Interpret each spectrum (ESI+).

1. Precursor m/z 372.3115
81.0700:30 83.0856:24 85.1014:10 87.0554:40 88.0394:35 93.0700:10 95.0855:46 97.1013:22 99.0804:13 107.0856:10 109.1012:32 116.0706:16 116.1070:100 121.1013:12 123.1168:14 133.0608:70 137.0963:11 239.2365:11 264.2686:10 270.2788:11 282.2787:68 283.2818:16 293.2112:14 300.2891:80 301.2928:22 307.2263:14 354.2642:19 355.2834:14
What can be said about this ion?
The ion is C21H42NO4+. RT = 5.3 min.
Assigned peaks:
355.2834 = C21H39O4+ (loss of NH3)
300.2891 = C18H38NO2+ (loss of C3H4O2)
282.2787 = C18H36NO+ (loss of C3H6O3)
270.2788 = C17H36NO+
264.2686 = C18H34N+
239.2365 = C16H31O+
137.0963 = C9H13O+
123.1168 = C9H15+
121.1013 = C9H13+
116.1070 = C6H14NO+
116.0706 = C5H10NO2+
109.1012 = C8H13+
107.0856 = C8H11+
99.0804 = C6H11O+
97.1013 = C7H13+
95.0855 = C7H11+
93.0700 = C7H9+
88.0394 = C3H6NO2+
85.1014 = C6H13+
83.0856 = C6H11+
81.0700 = C6H9+

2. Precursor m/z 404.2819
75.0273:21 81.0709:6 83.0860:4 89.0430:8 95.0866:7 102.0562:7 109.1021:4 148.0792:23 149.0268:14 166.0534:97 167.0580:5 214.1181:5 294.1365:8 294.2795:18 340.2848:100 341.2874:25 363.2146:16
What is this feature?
C21H42NO4S+; most likely C21H41NO4S as [M+H]+. No structure assigned. Likely class: Carboxylic acids and derivatives. RT = 5.4 min.
Assigned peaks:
340.2848 = C20H38NO3+ (loss of CH4OS)
294.2795 = C19H36NO+
166.0534 = C5H12NO3S+
149.0268 = C5H9O3S+
148.0792 = C6H14NOS+
95.0866 = C7H11+
89.0430 = C4H9S+
81.0709 = C6H9+
75.0273 = C3H7S+
Possible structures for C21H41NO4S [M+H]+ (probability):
2-(hexadecanoylamino)-4-methylsulfinylbutanoic acid, CCCCCCCCCCCCCCCC(=O)NC(CCS(C)=O)C(=O)O (in silico): 0.14
other: 0.86

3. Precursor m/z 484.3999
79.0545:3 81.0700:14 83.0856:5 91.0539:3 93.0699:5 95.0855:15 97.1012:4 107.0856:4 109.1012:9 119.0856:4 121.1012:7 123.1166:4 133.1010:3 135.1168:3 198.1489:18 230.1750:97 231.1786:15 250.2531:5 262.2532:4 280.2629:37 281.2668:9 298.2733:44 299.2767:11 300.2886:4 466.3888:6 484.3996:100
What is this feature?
Ion formula probably C28H54NO5+. RT = 5.4 min.
Assigned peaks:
484.3996 = C28H54NO5+ precursor
466.3888 = C28H52NO4+ (loss of H2O)
298.2733 = C18H36NO2+
280.2629 = C18H34NO+
250.2531 = C17H32N+
230.1750 = C12H24NO3+
198.1489 = C11H20NO2+
123.1166 = C9H15+
121.1012 = C9H13+
119.0856 = C9H11+
109.1012 = C8H13+
97.1012 = C7H13+
95.0855 = C7H11+
93.0699 = C7H9+
83.0856 = C6H11+
81.0700 = C6H9+

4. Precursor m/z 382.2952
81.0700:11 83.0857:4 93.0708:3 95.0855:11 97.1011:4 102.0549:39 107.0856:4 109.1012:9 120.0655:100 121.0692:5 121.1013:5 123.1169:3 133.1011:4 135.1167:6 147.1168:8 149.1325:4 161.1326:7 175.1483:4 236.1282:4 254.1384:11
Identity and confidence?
The ion is C22H40NO4+. RT = 5.4 min.
Assigned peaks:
254.1384 = C13H20NO4+
161.1326 = C12H17+
149.1325 = C11H17+
147.1168 = C11H15+
135.1167 = C10H15+
133.1011 = C10H13+
121.1013 = C9H13+
120.0655 = C4H10NO3+
109.1012 = C8H13+
102.0549 = C4H8NO2+
97.1011 = C7H13+
95.0855 = C7H11+
83.0857 = C6H11+
81.0700 = C6H9+

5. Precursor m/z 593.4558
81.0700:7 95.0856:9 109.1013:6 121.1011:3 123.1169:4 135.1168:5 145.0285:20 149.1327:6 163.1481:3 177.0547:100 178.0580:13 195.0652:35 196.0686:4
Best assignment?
The ion is C39H61O4+. Likely class: Steroids and steroid derivatives. RT = 5.4 min.
Assigned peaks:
195.0652 = C10H11O4+
177.0547 = C10H9O3+
149.1327 = C11H17+
145.0285 = C9H5O2+
135.1168 = C10H15+
109.1013 = C8H13+
95.0856 = C7H11+
81.0700 = C6H9+

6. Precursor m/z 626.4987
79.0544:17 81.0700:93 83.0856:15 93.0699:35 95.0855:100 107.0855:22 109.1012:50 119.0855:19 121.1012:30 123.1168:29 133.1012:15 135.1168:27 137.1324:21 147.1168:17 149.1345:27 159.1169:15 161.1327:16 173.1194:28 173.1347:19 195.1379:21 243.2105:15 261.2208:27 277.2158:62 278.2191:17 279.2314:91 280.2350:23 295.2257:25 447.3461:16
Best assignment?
The ion is C36H68NO7+. Likely class: Fatty Acyls. RT = 5.6 min.
Assigned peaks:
295.2257 = C18H31O3+
279.2314 = C18H31O2+
277.2158 = C18H29O2+
261.2208 = C18H29O+
243.2105 = C18H27+
195.1379 = C12H19O2+
173.1194 = C12H15N+•
161.1327 = C12H17+
159.1169 = C12H15+
147.1168 = C11H15+
137.1324 = C10H17+
135.1168 = C10H15+
133.1012 = C10H13+
123.1168 = C9H15+
121.1012 = C9H13+
119.0855 = C9H11+
109.1012 = C8H13+
107.0855 = C8H11+
95.0855 = C7H11+
93.0699 = C7H9+
83.0856 = C6H11+
81.0700 = C6H9+
79.0544 = C6H7+

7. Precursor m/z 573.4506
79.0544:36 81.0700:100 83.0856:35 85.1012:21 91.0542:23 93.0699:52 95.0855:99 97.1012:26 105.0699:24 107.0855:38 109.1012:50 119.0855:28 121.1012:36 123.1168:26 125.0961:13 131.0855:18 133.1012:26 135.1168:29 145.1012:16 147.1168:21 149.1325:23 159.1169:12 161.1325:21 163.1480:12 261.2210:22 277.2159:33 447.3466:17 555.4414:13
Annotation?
The ion is C36H61O5+. RT = 5.6 min.
Assigned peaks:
555.4414 = C36H59O4+ (loss of H2O)
447.3466 = C28H47O4+
277.2159 = C18H29O2+
261.2210 = C18H29O+
163.1480 = C12H19+
161.1325 = C12H17+
159.1169 = C12H15+
149.1325 = C11H17+
147.1168 = C11H15+
145.1012 = C11H13+
135.1168 = C10H15+
133.1012 = C10H13+
131.0855 = C10H11+
125.0961 = C8H13O+
123.1168 = C9H15+
121.1012 = C9H13+
119.0855 = C9H11+
109.1012 = C8H13+
107.0855 = C8H11+
105.0699 = C8H9+
97.1012 = C7H13+
95.0855 = C7H11+
93.0699 = C7H9+
91.0542 = C7H7+
85.1012 = C6H13+
83.0856 = C6H11+
81.0700 = C6H9+
79.0544 = C6H7+

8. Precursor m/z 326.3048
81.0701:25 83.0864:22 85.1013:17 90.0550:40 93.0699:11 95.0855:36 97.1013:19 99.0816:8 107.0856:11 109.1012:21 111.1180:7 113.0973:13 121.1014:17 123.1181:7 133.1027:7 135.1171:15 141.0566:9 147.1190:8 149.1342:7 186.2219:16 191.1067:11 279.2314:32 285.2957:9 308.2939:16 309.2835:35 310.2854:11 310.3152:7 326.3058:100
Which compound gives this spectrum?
The ion is C20H40NO2+. RT = 5.6 min.
Assigned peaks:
326.3058 = C20H40NO2+ precursor
308.2939 = C20H38NO+ (loss of H2O)
186.2219 = C12H28N+
135.1171 = C10H15+
121.1014 = C9H13+
109.1012 = C8H13+
107.0856 = C8H11+
97.1013 = C7H13+
95.0855 = C7H11+
93.0699 = C7H9+
90.0550 = C3H8NO2+
85.1013 = C6H13+
83.0864 = C6H11+
81.0701 = C6H9+

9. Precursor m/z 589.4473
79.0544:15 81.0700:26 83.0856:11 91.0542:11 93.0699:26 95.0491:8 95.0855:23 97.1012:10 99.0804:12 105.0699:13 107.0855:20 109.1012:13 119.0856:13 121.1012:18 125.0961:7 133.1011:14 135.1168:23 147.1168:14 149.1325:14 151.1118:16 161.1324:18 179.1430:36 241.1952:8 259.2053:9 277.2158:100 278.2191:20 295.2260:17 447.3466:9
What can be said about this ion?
The ion is C36H61O6+. RT = 5.6 min.
Assigned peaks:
447.3466 = C28H47O4+
295.2260 = C18H31O3+
277.2158 = C18H29O2+
259.2053 = C18H27O+
241.1952 = C18H25+
179.1430 = C12H19O+
161.1324 = C12H17+
151.1118 = C10H15O+
149.1325 = C11H17+
147.1168 = C11H15+
135.1168 = C10H15+
133.1011 = C10H13+
125.0961 = C8H13O+
121.1012 = C9H13+
119.0856 = C9H11+
109.1012 = C8H13+
107.0855 = C8H11+
105.0699 = C8H9+
99.0804 = C6H11O+
97.1012 = C7H13+
95.0855 = C7H11+
95.0491 = C6H7O+
93.0699 = C7H9+
91.0542 = C7H7+
83.0856 = C6H11+
81.0700 = C6H9+
79.0544 = C6H7+

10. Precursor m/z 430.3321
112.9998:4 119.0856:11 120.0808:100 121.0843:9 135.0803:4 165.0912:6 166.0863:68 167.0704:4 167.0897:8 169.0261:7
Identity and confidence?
C27H44NO3+; most likely C27H43NO3 as [M+H]+. No structure assigned. Likely class: Carboxylic acids and derivatives. RT = 5.8 min.
Assigned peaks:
166.0863 = C9H12NO2+
165.0912 = C10H13O2+
135.0803 = C9H11O+
120.0808 = C8H10N+
119.0856 = C9H11+

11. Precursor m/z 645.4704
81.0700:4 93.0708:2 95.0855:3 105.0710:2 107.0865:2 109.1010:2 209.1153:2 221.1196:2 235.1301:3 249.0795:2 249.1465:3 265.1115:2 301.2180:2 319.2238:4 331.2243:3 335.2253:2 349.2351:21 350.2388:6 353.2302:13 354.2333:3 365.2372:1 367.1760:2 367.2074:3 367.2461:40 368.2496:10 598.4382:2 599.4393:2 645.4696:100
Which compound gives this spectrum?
C37H66NaO7+; most likely C37H66O7 as [M+Na]+. No structure assigned. Likely class: Fatty Acyls. RT = 5.8 min.
Assigned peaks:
645.4696 = C37H66NaO7+ precursor
367.2074 = C18H32NaO6+
349.2351 = C19H34NaO4+
331.2243 = C19H32NaO3+
319.2238 = C18H32NaO3+
301.2180 = C20H29O2+
249.1465 = C13H22NaO3+
235.1301 = C12H20NaO3+
209.1153 = C10H18NaO3+
109.1010 = C8H13+
107.0865 = C8H11+
95.0855 = C7H11+
93.0708 = C7H9+
81.0700 = C6H9+

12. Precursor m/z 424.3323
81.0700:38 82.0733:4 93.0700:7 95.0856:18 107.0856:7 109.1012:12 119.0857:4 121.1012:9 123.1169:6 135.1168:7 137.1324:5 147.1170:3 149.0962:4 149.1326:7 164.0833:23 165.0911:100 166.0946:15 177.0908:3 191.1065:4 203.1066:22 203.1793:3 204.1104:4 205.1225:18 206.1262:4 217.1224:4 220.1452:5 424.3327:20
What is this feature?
Formula only (level 4): ion C29H44O2+; adduct uncertain. RT = 6.2 min.
Assigned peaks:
424.3327 = C29H44O2+ precursor
205.1225 = C13H17O2+
203.1066 = C13H15O2+
191.1065 = C12H15O2+
165.0911 = C10H13O2+
164.0833 = C10H12O2+•
149.1326 = C11H17+
137.1324 = C10H17+
135.1168 = C10H15+
123.1169 = C9H15+
121.1012 = C9H13+
119.0857 = C9H11+
109.1012 = C8H13+
107.0856 = C8H11+
95.0856 = C7H11+
93.0700 = C7H9+
81.0700 = C6H9+

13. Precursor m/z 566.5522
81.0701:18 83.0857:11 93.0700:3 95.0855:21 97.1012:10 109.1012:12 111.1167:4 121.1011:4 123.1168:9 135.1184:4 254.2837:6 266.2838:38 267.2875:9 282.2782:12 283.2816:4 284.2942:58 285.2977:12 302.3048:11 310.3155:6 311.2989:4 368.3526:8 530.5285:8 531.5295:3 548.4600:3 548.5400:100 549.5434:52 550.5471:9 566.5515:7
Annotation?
C36H72NO3+; most likely C36H71NO3 as [M+H]+. No structure assigned. Likely class: Sphingolipids. RT = 6.4 min.
Assigned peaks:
566.5515 = C36H72NO3+ precursor
548.5400 = C36H70NO2+ (loss of H2O)
530.5285 = C36H68NO+ (loss of 2 H2O)
368.3526 = C23H46NO2+
302.3048 = C18H40NO2+
284.2942 = C18H38NO+
282.2782 = C18H36NO+
266.2838 = C18H36N+
254.2837 = C17H36N+
123.1168 = C9H15+
121.1011 = C9H13+
111.1167 = C8H15+
109.1012 = C8H13+
97.1012 = C7H13+
95.0855 = C7H11+
83.0857 = C6H11+
81.0701 = C6H9+

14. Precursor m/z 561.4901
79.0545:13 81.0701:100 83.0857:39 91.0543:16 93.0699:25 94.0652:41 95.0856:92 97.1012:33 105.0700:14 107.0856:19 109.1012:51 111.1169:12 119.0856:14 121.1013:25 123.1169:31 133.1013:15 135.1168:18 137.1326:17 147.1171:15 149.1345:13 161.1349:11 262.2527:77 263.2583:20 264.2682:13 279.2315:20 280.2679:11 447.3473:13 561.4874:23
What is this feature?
The ion is C36H65O4+. Likely class: Fatty Acyls. RT = 6.6 min.
Assigned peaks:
561.4874 = C36H65O4+ precursor
447.3473 = C28H47O4+
279.2315 = C18H31O2+
147.1171 = C11H15+
137.1326 = C10H17+
135.1168 = C10H15+
133.1013 = C10H13+
123.1169 = C9H15+
121.1013 = C9H13+
119.0856 = C9H11+
111.1169 = C8H15+
109.1012 = C8H13+
107.0856 = C8H11+
105.0700 = C8H9+
97.1012 = C7H13+
95.0856 = C7H11+
93.0699 = C7H9+
91.0543 = C7H7+
83.0857 = C6H11+
81.0701 = C6H9+
79.0545 = C6H7+

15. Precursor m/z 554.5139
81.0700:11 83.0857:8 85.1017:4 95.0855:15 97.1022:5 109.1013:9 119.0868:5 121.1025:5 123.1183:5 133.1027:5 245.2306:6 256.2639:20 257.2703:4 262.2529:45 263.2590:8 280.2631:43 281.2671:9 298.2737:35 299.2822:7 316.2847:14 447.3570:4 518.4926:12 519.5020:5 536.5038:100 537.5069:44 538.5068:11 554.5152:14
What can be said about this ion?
C34H68NO4+; most likely C34H67NO4 as [M+H]+. No structure assigned. Likely class: Sphingolipids. RT = 6.8 min.
Assigned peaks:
554.5152 = C34H68NO4+ precursor
536.5038 = C34H66NO3+ (loss of H2O)
518.4926 = C34H64NO2+ (loss of 2 H2O)
316.2847 = C18H38NO3+
298.2737 = C18H36NO2+
280.2631 = C18H34NO+
262.2529 = C18H32N+
256.2639 = C16H34NO+
109.1013 = C8H13+
97.1022 = C7H13+
95.0855 = C7H11+
83.0857 = C6H11+
81.0700 = C6H9+

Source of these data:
Source: Zea mays
Acquired on: Q-Exactive
Preparation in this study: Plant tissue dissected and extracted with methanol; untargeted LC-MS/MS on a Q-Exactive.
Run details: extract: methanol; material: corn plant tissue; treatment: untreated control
Data set: Corn-Bacillus Interaction V
MassIVE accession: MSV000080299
